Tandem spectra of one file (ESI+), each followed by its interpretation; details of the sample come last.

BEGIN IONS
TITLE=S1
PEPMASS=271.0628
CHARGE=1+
57.0337 12 C3H5O+
67.0542 29 C5H7+
79.0541 15 C6H7+
81.0333 22 C5H5O+
81.0697 25 C6H9+
83.0125 9 C4H3O2+
85.0282 11 C4H5O2+
91.0540 33 C7H7+
95.0489 100 C6H7O+
95.0853 9 C7H11+
102.0911 11
102.9845 13 C3H3O2S+
105.0696 23 C8H9+
107.0489 15 C7H7O+
109.0645 21 C7H9O+
119.0489 27 C8H7O+
121.0281 10 C7H5O2+
123.0260 10 C7H7S+
123.0438 10 C7H7O2+
123.0801 9 C8H11O+
123.1165 11 C9H15+
133.0645 34 C9H9O+
137.0426 12
137.0594 43 C8H9O2+
151.0750 23 C9H11O2+
161.0592 14 C10H9O2+
165.0365 19 C9H9OS+
165.0879 10
167.0157 8 C8H7O2S+
179.0695 50 C10H11O3+ loss of C2H4O2S
183.0470 34 C9H11O2S+ loss of C3H4O3
211.0417 17 C10H11O3S+ loss of C2H4O2
225.0571 12 C11H13O3S+ loss of CH2O2
226.1067 28
244.1174 20
271.0627 86 precursor
END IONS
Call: Composition C12H15O5S+; not identified further. Confidence 0.96. Eluted at 2.9 min.

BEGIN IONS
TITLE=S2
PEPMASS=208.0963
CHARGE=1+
120.0805 100 C8H10N+ phenylalanine immonium
121.0838 5
149.0052 5
162.0909 16 C10H12NO+ loss of CH2O2
166.0858 34 C9H12NO2+ loss of C2H2O
END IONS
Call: C11H13NO3, seen as [M+H]+. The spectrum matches N-acetylphenylalanine, c1ccccc1CC(NC(C)=O)C(=O)O (MSI level 2). Class: Organic acids and derivatives > Carboxylic acids and derivatives. Eluted at 2.9 min.

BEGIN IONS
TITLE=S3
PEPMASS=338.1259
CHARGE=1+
55.0544 23 C4H7+
67.0541 16 C5H7+
69.0698 7 C5H9+
79.0540 10 C6H7+
81.0333 9 C5H5O+
81.0697 6 C6H9+
83.0490 6 C5H7O+
85.0646 56 C5H9O+
93.0697 47 C7H9+
95.0489 8 C6H7O+
97.0282 14 C5H5O2+
99.0439 20 C5H7O2+
105.0004 7 C3H5O2S+
107.0852 22 C8H11+
109.1010 10 C8H13+
111.0801 10 C7H11O+
117.0696 10 C9H9+
121.0645 39 C8H9O+
127.0385 15 C6H7O3+
132.9949 11 C4H5O3S+
135.0801 52 C9H11O+
139.0386 33 C7H7O3+
139.0750 37 C8H11O2+
147.0106 6 C5H7O3S+
153.0906 43 C9H13O2+
163.0749 34 C10H11O2+
181.0854 100 C10H13O3+
182.0887 8
191.0007 8 C6H7O5S+
199.0960 32 C10H15O4+
201.0213 9
240.9655 8
243.0678 11 C11H15O4S+ loss of C2H9NO3
257.0835 6 C12H17O4S+ loss of CH7NO3
285.0777 9 C13H17O5S+ loss of 2 H2O + NH3
303.0892 12 C13H19O6S+ loss of H2O + NH3
END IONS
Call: Likely formula C13H20O7S ([M+NH4]+, ion C13H24NO7S+). Confidence 0.98. Eluted at 3.0 min.

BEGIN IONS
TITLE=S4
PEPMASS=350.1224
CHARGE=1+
81.0697 21 C6H9+
95.0489 23 C6H7O+
101.0595 8 C5H9O2+
136.0390 6 C7H6NO2+
137.0595 7 C8H9O2+
148.0390 8 C8H6NO2+
162.0544 12 C9H8NO2+
164.0338 20 C8H6NO3+
166.0494 17 C8H8NO3+
178.0494 7 C9H8NO3+
202.0492 10 C11H8NO3+
206.0442 29 C10H8NO4+
208.0594 8 C10H10NO4+
214.0492 14 C12H8NO3+
220.0598 6 C11H10NO4+
224.0547 15 C10H10NO5+
232.0598 32 C12H10NO4+
240.1014 10 C15H14NO2+
242.0440 7
244.0596 7 C13H10NO4+
246.0753 9 C13H12NO4+
248.0546 10 C12H10NO5+
254.0804 7 C15H12NO3+ loss of C2H8O4
260.0547 9 C13H10NO5+ loss of C4H10O2
268.0960 19 C16H14NO3+ loss of CH6O4
272.0911 33 C15H14NO4+ loss of C2H6O3
278.0649 13 C13H12NO6+ loss of C4H8O
286.1066 81 C16H16NO4+ loss of CH2O2 + H2O
287.1103 8
290.1012 55 C15H16NO5+ loss of C2H4O2
308.1118 92 C15H18NO6+ loss of C2H2O
309.1156 9
314.1013 16 C17H16NO5+ loss of 2 H2O
332.1118 80 C17H18NO6+ loss of H2O
333.1151 9
350.1223 100 precursor
END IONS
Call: Likely formula C17H19NO7 ([M+H]+, ion C17H20NO7+). Confidence 0.95. Eluted at 3.0 min.

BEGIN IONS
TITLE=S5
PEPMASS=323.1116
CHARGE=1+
81.0698 4 C6H9+
99.0438 24 C5H7O2+
116.1066 5
123.1165 5 C9H15+
135.0437 4 C8H7O2+
151.0386 100 C8H7O3+
152.0421 5
165.0540 21 C9H9O3+
175.0750 4 C11H11O2+
203.0698 12 C12H11O3+
205.0850 6 C12H13O3+
207.0645 16 C11H11O4+
219.0647 5 C12H11O4+
221.0800 7 C12H13O4+
245.0798 6 C14H13O4+ loss of C2H6O3
259.0957 11 C15H15O4+ loss of CH2O2 + H2O
274.9971 4
277.1061 16 C15H17O5+ loss of CH2O2
287.0909 8 C16H15O5+ loss of 2 H2O
305.1010 31 C16H17O6+ loss of H2O
323.1113 12 precursor
END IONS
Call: Composition C16H19O7+; not identified further. Confidence 1.00. Eluted at 3.0 min.

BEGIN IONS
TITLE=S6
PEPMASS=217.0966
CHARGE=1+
72.0443 27 C3H6NO+
84.0806 12
100.0391 100 C4H6NO2+
118.0648 31 C8H8N+ loss of C4H5NO2
130.0648 12 C9H8N+ loss of C3H5NO2
144.1016 16
156.1016 10
157.0756 24 C10H9N2+ loss of C2H4O2
158.0597 24 C10H8NO+ loss of C2H5NO
171.0914 5 C11H11N2+ loss of CH2O2
175.0863 62 C10H11N2O+ loss of C2H2O
176.9716 7
184.0965 4
189.0543 10
199.0862 5 C12H11N2O+ loss of H2O
END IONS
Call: Composition C12H13N2O2+; not identified further. Likely class: Indoles and derivatives. Confidence 1.00. Eluted at 3.0 min.

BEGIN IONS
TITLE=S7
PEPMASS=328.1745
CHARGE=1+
86.0962 10 C5H12N+
88.0391 37 C3H6NO2+
97.0282 10 C5H5O2+
101.0594 8 C5H9O2+
126.0910 12 C7H12NO+
132.1016 9 C6H14NO2+
144.1015 14 C7H14NO2+
158.0808 17 C7H12NO3+
168.1378 95 C10H18NO+
169.1415 5
183.0647 9 C9H11O4+
184.0682 11
186.1485 17 C10H20NO2+
214.1432 100 C11H20NO3+
215.1468 7
224.0372 5
232.1539 4 C11H22NO4+ loss of C5H4O2
256.0632 4
282.1045 4
282.1693 12 C15H24NO4+ loss of CH2O2
328.1744 27 precursor
END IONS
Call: Likely formula C16H25NO6 ([M+H]+, ion C16H26NO6+). Likely class: Carboxylic acids and derivatives. Confidence 0.96. Eluted at 3.2 min.

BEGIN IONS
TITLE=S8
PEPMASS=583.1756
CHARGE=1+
205.0467 24 C9H10NaO4+
206.0543 14 C9H11NaO4+•
216.1228 4
303.0829 100 C14H16NaO6+
304.0864 10
END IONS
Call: Composition C28H32NaO12+; not identified further. Confidence 0.99. Eluted at 3.2 min.

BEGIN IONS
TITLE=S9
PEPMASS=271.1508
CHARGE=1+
163.0722 19
165.0878 100 C8H14NaO2+
177.0878 4
195.0984 29 C9H16NaO3+ loss of C3H8O2
209.1140 11 C10H18NaO3+ loss of C2H6O2
241.1400 5 C11H22NaO4+ loss of CH2O
END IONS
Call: Composition C12H24NaO5+; not identified further. This ion alone may not settle the call. Confidence 0.93. Eluted at 3.3 min.

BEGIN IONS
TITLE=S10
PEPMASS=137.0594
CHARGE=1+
53.0388 9 C4H5+ loss of C4H4O2
55.0180 4 C3H3O+ loss of C5H6O
67.0542 17 C5H7+ loss of C3H2O2
79.0540 12 C6H7+ loss of C2H2O2
80.0573 6
81.0333 35 C5H5O+ loss of C3H4O
81.0697 21 C6H9+ loss of C2O2
91.0540 46 C7H7+ loss of CH2O2
93.0697 7 C7H9+ loss of CO2
95.0489 18 C6H7O+ loss of C2H2O
95.0853 6
108.0522 6
109.0281 17 C6H5O2+ loss of C2H4
109.0645 19 C7H9O+ loss of CO
109.1010 7
119.0488 100 C8H7O+ loss of H2O
119.0852 8
120.0439 13
120.0522 6
127.0386 24
137.0593 44 precursor
END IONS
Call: Composition C8H9O2+; not identified further. Confidence 1.00. Eluted at 3.4 min.

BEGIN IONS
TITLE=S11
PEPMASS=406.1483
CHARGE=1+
86.0961 9 C5H12N+
97.0283 7 C5H5O2+
121.0283 8 C7H5O2+
174.0909 6 C11H12NO+
186.0907 6 C12H12NO+
190.1216 6 C12H16NO+
202.0861 14 C12H12NO2+
218.0812 4 C12H12NO3+
220.0962 5 C12H14NO3+
236.0913 5 C12H14NO4+
254.0801 6 C15H12NO3+
272.1274 6 C16H18NO3+
288.1228 9 C16H18NO4+
290.1368 5 C16H20NO4+
300.0856 18 C16H14NO5+
318.0963 11 C16H16NO6+ loss of C4H8O2
370.1275 58 C20H20NO6+ loss of 2 H2O
371.1313 7
388.1378 100 C20H22NO7+ loss of H2O
389.1413 16
406.1483 72 precursor
END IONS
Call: Likely formula C20H23NO8 ([M+H]+, ion C20H24NO8+). Confidence 0.81. Eluted at 3.4 min.

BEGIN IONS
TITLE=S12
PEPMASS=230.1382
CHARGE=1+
84.0806 28 C5H10N+
130.0860 100 C6H12NO2+
184.1328 6 C10H18NO2+ loss of CH2O2
230.1381 12 precursor
END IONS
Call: Likely formula C11H19NO4 ([M+H]+, ion C11H20NO4+). Confidence 0.99. Eluted at 3.5 min.

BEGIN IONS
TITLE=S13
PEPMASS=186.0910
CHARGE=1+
57.0700 8
67.0542 4 C5H7+
71.0490 2 C4H7O+
79.0541 1 C6H7+
81.0697 11 C6H9+
84.0806 2
85.0282 4
85.0645 3
85.0838 2
91.0539 1 C7H7+ loss of C5H5NO
93.0697 2 C7H9+ loss of C5H3NO
95.0853 1
102.0547 7
102.0911 8
107.0853 2
116.1067 11
121.1009 5
123.0800 1
123.1165 3
125.0594 1
133.1009 2
144.0804 26 C10H10N+ loss of C2H2O
145.0839 2
149.0957 2
157.1051 1
158.0959 3 C11H12N+ loss of CO
167.1063 3
168.0806 8 C12H10N+ loss of H2O
186.0909 100 precursor
END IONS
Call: Composition C12H12NO+; not identified further. Confidence 0.99. Eluted at 3.5 min.

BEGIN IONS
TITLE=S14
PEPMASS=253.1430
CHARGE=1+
57.0336 10
67.0543 5 C5H7+
69.0699 5 C5H9+
81.0698 9 C6H9+
91.0540 6 C7H7+
93.0698 6 C7H9+
95.0854 16 C7H11+
96.0888 8
105.0697 9 C8H9+
107.0854 9 C8H11+
109.0646 11 C7H9O+
117.0697 22
119.0852 14 C9H11+
121.0644 5
123.0803 6 C8H11O+
131.0851 5 C10H11+
133.1010 15 C10H13+
135.0801 13 C9H11O+
147.1162 6 C11H15+
151.0752 7
157.1007 8 C12H13+ loss of C2H8O4
161.0957 13 C11H13O+ loss of C3H8O3
161.1329 5 C12H17+ loss of C2H4O4
163.0750 56 C10H11O2+ loss of C4H10O2
171.1160 18 C13H15+ loss of CH6O4
175.1102 8
189.1271 49 C13H17O+ loss of CH2O2 + H2O
199.1115 8 C14H15O+ loss of 3 H2O
207.1375 56 C13H19O2+ loss of CH2O2
212.1274 12
217.1218 66 C14H17O2+ loss of 2 H2O
218.1227 5
235.1320 100 C14H19O3+ loss of H2O
235.1654 7
236.1299 11
253.1390 11
END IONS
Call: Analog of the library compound (CC1C(=O)OC2C1CCC1(C)C(=O)C(=O)C(O)C(C)C21); mass difference -27.9949, -CO. That gives C14H20O4 ([M+H]+). The formula is firmer than the structure. Eluted at 3.5 min.

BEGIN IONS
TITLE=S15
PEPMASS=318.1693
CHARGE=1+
97.0282 7 C5H5O2+
105.0697 77 C8H9+
134.0961 20 C9H12N+
162.0909 5 C10H12NO+
163.0723 21
181.0830 6
186.1273 5 C13H16N+
204.1378 100 C13H18NO+
205.1413 7
222.1483 8 C13H20NO2+ loss of C5H4O2
225.1089 8
272.0831 8
318.1690 65 precursor
END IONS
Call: Composition C18H24NO4+; not identified further. Confidence 1.00. Eluted at 3.5 min.

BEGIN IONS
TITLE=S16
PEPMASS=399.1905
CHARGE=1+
57.0337 1 C3H5O+
86.0962 2 C5H12N+
121.0282 6 C7H5O2+
121.0642 1 C8H9O+
139.0386 1 C7H7O3+
161.1068 1 C10H13N2+
162.1152 2 C10H14N2+•
163.0383 2 C9H7O3+
177.0543 2 C10H9O3+
186.1145 3 C12H14N2+•
187.1227 5 C12H15N2+
189.1021 2 C11H13N2O+
201.1378 1 C13H17N2+
204.1253 14 C12H16N2O+•
205.1330 15 C12H17N2O+
206.1366 1
207.1001 1 C12H15O3+
225.1376 1 C15H17N2+
228.1618 1
229.1332 2 C14H17N2O+
240.1615 1
241.1701 1 C16H21N2+
255.1492 2 C16H19N2O+
256.1559 1
283.1435 3 C17H19N2O2+
283.1791 1 C18H23N2O+
284.1503 1
299.1391 1 C17H19N2O3+
321.1583 3 C20H21N2O2+ loss of C2H6O3
325.1528 1 C19H21N2O3+ loss of C3H6O2
339.1694 3 C20H23N2O3+ loss of C2H4O2
341.1491 1 C19H21N2O4+ loss of C3H6O
357.1790 1 C20H25N2O4+ loss of C2H2O
363.1715 1
381.1815 1
399.1903 100 precursor
END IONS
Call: Likely formula C22H26N2O5 ([M+H]+, ion C22H27N2O5+). Confidence 0.85. Eluted at 3.6 min.

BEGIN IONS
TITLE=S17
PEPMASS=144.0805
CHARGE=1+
79.0178 1
88.0229 1
91.0540 3 C7H7+ loss of C3H3N
100.1118 1
115.0540 10 C9H7+ loss of CH3N
117.0696 24 C9H9+ loss of HCN
121.9659 2
122.0189 9
144.0805 100 precursor
END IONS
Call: Composition C10H10N+; not identified further. Confidence 1.00. Eluted at 3.6 min.

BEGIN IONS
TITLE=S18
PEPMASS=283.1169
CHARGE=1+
83.0489 20 C5H7O+
86.0963 7
133.1008 7 C10H13+
135.0438 11 C8H7O2+
139.0387 93 C7H7O3+
143.0853 8 C11H11+
145.1009 10 C11H13+
151.0498 12
159.0802 11 C11H11O+
161.0957 13 C11H13O+
163.0498 48
175.1111 11 C12H15O+
177.0893 25
177.1269 15 C12H17O+
179.1062 7 C11H15O2+
181.0854 23 C10H13O3+
187.0750 6 C12H11O2+ loss of C2H8O4
189.0907 13 C12H13O2+ loss of C2H6O4
191.0699 10 C11H11O3+ loss of C3H8O3
191.1061 12 C12H15O2+ loss of C2H4O4
193.1213 6 C12H17O2+ loss of C2H2O4
197.0803 9 C10H13O4+ loss of C4H6O2
203.1062 100 C13H15O2+ loss of CH4O4
204.1098 7
205.0855 51 C12H13O3+ loss of C2H6O3
215.0699 6 C13H11O3+ loss of CH8O3
219.1147 54
220.1166 12
221.1167 58 C13H17O3+ loss of CH2O3
223.0967 13 C12H15O4+ loss of C2H4O2
229.0856 7 C14H13O3+ loss of 3 H2O
236.1396 9
237.1111 18 C13H17O4+ loss of CH2O2
247.0959 43 C14H15O4+ loss of 2 H2O
265.1062 73 C14H17O5+ loss of H2O
283.1178 40 precursor
END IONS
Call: Likely formula C14H18O6 ([M+H]+, ion C14H19O6+). Confidence 0.99. Eluted at 3.6 min.

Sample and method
Sample origin: Alternaria
Instrument: Q Exactive
Preparation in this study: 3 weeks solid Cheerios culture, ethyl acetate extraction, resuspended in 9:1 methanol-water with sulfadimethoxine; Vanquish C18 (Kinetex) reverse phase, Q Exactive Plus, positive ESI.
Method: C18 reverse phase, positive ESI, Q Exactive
Extract: ethyl acetate
Material: fungal culture extract
Time: 3 weeks
Study: Chemical and Genetic Fungal Diversity
Tags: LCMS, ALTERNARIA
